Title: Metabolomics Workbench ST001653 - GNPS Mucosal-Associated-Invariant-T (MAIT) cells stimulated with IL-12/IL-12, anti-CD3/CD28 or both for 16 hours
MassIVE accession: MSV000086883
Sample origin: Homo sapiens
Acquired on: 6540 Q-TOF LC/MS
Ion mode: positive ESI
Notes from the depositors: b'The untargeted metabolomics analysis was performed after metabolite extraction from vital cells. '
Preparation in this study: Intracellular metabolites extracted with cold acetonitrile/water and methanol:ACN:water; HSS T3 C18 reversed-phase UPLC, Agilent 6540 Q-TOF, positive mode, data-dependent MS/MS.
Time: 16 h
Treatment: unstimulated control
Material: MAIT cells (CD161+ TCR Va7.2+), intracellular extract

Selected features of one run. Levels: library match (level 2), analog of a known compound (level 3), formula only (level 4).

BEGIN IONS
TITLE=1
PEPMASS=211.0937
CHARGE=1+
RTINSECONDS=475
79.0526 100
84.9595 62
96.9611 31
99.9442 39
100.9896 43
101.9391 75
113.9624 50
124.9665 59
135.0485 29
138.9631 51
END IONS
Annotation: Unassigned.

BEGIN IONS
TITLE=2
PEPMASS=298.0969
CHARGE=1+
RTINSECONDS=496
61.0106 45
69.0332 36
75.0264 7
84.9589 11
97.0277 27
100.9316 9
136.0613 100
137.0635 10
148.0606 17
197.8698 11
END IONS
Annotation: [M+H]+ of C11H15N5O3S. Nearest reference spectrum 5'-methylthioadenosine, CSCC1OC(n2cnc3c(N)ncnc32)C(O)C1O; the fit is partial, so an isomer is as likely.
Peak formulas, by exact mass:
  61.0106 C2H5S+
  69.0332 C4H5O+
  75.0264 C3H7S+
  97.0277 C5H5O2+
  136.0613 C5H6N5+

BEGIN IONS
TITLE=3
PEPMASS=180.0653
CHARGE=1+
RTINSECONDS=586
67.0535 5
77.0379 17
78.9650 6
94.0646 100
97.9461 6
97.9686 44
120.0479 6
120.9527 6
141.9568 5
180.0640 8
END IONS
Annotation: Ion formula C9H10NO3+; adduct and structure open. This ion alone may not settle the call. Confidence 0.92.
Peak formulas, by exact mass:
  67.0535 C5H7+
  77.0379 C6H5+
  94.0646 C6H8N+
  180.0640 C9H10NO3+ precursor

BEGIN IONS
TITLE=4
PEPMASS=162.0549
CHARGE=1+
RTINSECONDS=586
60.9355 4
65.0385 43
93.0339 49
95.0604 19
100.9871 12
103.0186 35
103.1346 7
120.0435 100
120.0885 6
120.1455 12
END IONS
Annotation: Ion C9H8NO2+, likely [M+H]+ of C9H7NO2; structure open. Confidence 0.97.
Peak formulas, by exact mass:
  65.0385 C5H5+
  93.0339 C6H5O+
  120.0435 C7H6NO+

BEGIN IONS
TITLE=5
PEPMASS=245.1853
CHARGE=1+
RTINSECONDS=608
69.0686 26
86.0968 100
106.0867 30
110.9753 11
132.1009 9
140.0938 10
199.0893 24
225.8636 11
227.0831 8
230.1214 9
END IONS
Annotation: Ion C12H25N2O3+, likely [M+H]+ of C12H24N2O3; structure open. Confidence 0.94.
Possible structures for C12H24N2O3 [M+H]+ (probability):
  Leucylleucine, CC(C)CC(N)C(=O)NC(CC(C)C)C(=O)O 12%
  H-Leu-Ile-OH, CCC(C)C(NC(=O)C(N)CC(C)C)C(=O)O 8%
  H-Ile-Leu-OH, CCC(C)C(N)C(=O)NC(CC(C)C)C(=O)O 4%
  not listed 76%
Peak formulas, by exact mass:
  86.0968 C5H12N+
  106.0867 C4H12NO2+
  132.1009 C6H14NO2+
